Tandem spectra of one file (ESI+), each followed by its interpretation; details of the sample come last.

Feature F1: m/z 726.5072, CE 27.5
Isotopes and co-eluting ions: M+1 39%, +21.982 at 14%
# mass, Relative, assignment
86.0967, 57, C5H12N+
91.9484, 71, 
91.9542, 83, 
164.1740, 39, 
184.0739, 1000, C5H15NO4P+
316.8604, 36, 
366.3330, 36, 
372.7424, 32, 
548.6623, 35, 
-> [M+H]+ of PC 32:4, C40H72NO8P (rule-based lipid annotation). Sum composition; the individual chains are not resolved. RT = 6.1 min

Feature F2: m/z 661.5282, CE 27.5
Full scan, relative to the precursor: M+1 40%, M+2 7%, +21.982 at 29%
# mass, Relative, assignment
86.0967, 46, C5H12N+
91.9525, 33, 
135.9278, 23, 
167.0326, 22, 
168.0833, 23, 
184.0739, 1000, C5H15NO4P+
286.9387, 22, 
304.6696, 20, 
409.3311, 22, 
445.4993, 24, 
-> Fragments are those of a sphingomyelin. Mass fits SM 31:1;O2, C36H73N2O6P, as [M+H]+. Only the total of carbons and double bonds is known. RT = 6.3 min

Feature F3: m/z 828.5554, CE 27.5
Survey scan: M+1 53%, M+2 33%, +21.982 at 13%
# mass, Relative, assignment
86.0965, 90, C5H12N+
91.9494, 101, 
114.9643, 34, 
157.1818, 37, 
184.0738, 1000, C5H15NO4P+
795.8765, 45, 
-> Lipid: PC 40:9 (C48H78NO8P, [M+H]+). RT = 6.6 min

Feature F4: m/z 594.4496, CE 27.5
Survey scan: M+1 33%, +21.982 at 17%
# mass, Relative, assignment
60.0560, 31, 
86.0966, 101, C5H12N+
91.9541, 48, 
104.1074, 874, C5H14NO+
143.8748, 40, 
148.8777, 38, 
169.8973, 41, 
184.0737, 1000, C5H15NO4P+
512.2011, 43, 
576.4395, 70, C31H63NO6P+ (loss of H2O)
594.4523, 129, C31H65NO7P+ precursor
-> [M+H]+ of LPC 23:0, C31H64NO7P (rule-based lipid annotation). RT = 6.6 min

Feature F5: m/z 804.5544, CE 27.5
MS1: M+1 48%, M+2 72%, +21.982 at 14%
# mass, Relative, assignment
86.0968, 36, 
91.9524, 96, 
121.8570, 20, 
122.1073, 21, 
184.0739, 1000, C5H15NO4P+
265.0949, 28, 
373.9669, 22, 
-> PC 38:7, C46H78NO8P, [M+H]+; phosphatidylcholine by its class-specific fragments. Sum composition; the individual chains are not resolved. RT = 6.8 min

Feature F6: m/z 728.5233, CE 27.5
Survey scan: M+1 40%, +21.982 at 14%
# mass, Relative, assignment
86.0965, 27, 
91.9531, 85, 
154.1794, 23, 
184.0739, 1000, C5H15NO4P+
243.9857, 27, 
420.0459, 31, 
679.3719, 35, 
-> phosphatidylcholine; PC 32:3; C40H74NO8P; [M+H]+. RT = 6.8 min

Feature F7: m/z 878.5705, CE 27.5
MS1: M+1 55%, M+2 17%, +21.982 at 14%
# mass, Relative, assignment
86.0968, 51, C5H12N+
89.0599, 29, 
91.9512, 147, 
184.0740, 1000, C5H15NO4P+
307.9725, 31, 
309.2797, 33, 
525.2542, 35, 
-> Level 3: PC 44:12 | C52H80NO8P | [M+H]+. Sum composition; the individual chains are not resolved. RT = 6.8 min

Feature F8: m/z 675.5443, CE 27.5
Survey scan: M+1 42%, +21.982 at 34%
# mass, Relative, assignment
86.0967, 32, 
184.0741, 1000, C5H15NO4P+
-> Likely formula C37H75N2O6P ([M+H]+, ion C37H76N2O6P+). Confidence 0.96. RT = 6.9 min

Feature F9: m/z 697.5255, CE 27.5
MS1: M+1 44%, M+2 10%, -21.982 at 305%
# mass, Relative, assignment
70.9388, 20, 
86.0967, 261, C5H12N+
91.9514, 43, 
146.9823, 236, C2H5NaO4P+
474.4701, 24, 
514.4613, 1000, 
638.4540, 330, C34H66NNaO6P+ (loss of C3H9N)
697.5245, 32, C37H75N2NaO6P+ precursor
-> [M+Na]+ of SM 32:1;O2, C37H75N2O6P. Confidence 0.95. RT = 6.9 min

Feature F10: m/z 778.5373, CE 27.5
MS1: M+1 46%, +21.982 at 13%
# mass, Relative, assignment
86.0967, 45, C5H12N+
184.0739, 1000, C5H15NO4P+
-> Likely formula C44H76NO8P ([M+H]+, ion C44H77NO8P+). Class: Glycerophospholipids. Confidence 0.97. RT = 7.0 min

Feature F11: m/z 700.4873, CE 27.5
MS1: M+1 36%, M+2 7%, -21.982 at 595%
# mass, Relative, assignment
57.0703, 41, C4H9+
71.0865, 22, C5H11+
86.0967, 260, C5H12N+
91.9532, 89, 
95.0860, 42, C7H11+
109.1013, 29, C8H13+
146.9822, 1000, C2H5NaO4P+
151.0045, 23, 
211.2071, 23, C14H27O+
495.4418, 221, 
517.4232, 306, 
524.5142, 25, 
640.4758, 27, 
641.4124, 97, 
700.4890, 35, C36H72NNaO8P+ precursor
-> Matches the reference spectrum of PC 28:0: C36H72NO8P, ion [M+Na]+. Compound class: phosphatidylcholine. RT = 7.0 min

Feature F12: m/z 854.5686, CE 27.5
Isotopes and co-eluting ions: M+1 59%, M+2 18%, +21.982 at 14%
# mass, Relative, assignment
86.0967, 54, C5H12N+
91.9489, 25, 
184.0739, 1000, C5H15NO4P+
-> Lipid: PC 42:10 (C50H80NO8P, [M+H]+). RT = 7.0 min

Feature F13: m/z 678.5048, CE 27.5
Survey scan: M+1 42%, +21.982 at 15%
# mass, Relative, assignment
86.0966, 33, 
184.0740, 1000, C5H15NO4P+
-> Likely formula C36H72NO8P ([M+H]+, ion C36H73NO8P+). Class: Glycerophospholipids. Confidence 1.00. RT = 7.1 min

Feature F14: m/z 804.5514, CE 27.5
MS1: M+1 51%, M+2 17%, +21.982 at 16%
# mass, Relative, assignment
86.0967, 44, C5H12N+
184.0740, 1000, C5H15NO4P+
-> Likely formula C46H78NO8P ([M+H]+, ion C46H79NO8P+). Class: Glycerophospholipids. Confidence 0.98. RT = 7.1 min

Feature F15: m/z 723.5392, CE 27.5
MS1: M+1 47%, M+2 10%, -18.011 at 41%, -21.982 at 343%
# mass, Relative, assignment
60.0528, 49, 
86.0967, 269, C5H12N+
91.9524, 31, 
146.9822, 222, C2H5NaO4P+
500.4822, 31, 
540.4767, 1000, 
664.4694, 288, C36H68NNaO6P+ (loss of C3H9N)
723.5399, 27, C39H77N2NaO6P+ precursor
-> [M+Na]+ of SM 34:2;O2, C39H77N2O6P. Confidence 0.99. RT = 7.1 min

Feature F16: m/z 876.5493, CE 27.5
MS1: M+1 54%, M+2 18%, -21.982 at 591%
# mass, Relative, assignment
77.0538, 56, 
79.0548, 49, C6H7+
86.0968, 438, C5H12N+
91.9522, 102, 
104.1077, 114, C5H14NO+
105.1112, 48, 
146.9823, 724, C2H5NaO4P+
184.0741, 101, 
466.3263, 65, 
476.8868, 62, 
489.2401, 54, 
566.1108, 48, 
593.2056, 48, 
668.9050, 48, 
671.5024, 62, 
693.4878, 1000, 
-> Likely formula C50H80NO8P ([M+Na]+, ion C50H80NNaO8P+). Class: Glycerophospholipids. Confidence 0.96. RT = 7.1 min

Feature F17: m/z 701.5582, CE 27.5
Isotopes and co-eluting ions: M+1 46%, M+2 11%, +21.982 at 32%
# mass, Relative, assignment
86.0966, 37, 
184.0740, 1000, C5H15NO4P+
-> [M+H]+ of SM 34:2;O2, C39H77N2O6P. Confidence 0.99. RT = 7.2 min

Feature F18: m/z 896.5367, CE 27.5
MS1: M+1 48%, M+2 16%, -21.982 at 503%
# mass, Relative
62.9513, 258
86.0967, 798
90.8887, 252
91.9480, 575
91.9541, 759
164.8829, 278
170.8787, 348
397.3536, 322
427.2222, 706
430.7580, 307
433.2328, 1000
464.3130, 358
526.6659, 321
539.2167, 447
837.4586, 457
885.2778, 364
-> No annotation. RT = 7.2 min

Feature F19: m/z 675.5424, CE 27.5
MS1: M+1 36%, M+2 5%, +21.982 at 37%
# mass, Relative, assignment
86.0968, 20, 
91.9536, 32, 
184.0739, 1000, C5H15NO4P+
-> [M+H]+ of SM 32:1;O2, C37H75N2O6P (rule-based lipid annotation). RT = 7.2 min

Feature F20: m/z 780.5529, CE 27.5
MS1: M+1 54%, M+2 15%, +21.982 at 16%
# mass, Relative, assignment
86.0966, 40, 
184.0739, 1000, C5H15NO4P+
-> Likely formula C44H78NO8P ([M+H]+, ion C44H79NO8P+). Class: Glycerophospholipids. Confidence 1.00. RT = 7.3 min

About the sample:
Acquired on: Thermo Q Exactive Orbitrap
Run type: pooled QC
Sample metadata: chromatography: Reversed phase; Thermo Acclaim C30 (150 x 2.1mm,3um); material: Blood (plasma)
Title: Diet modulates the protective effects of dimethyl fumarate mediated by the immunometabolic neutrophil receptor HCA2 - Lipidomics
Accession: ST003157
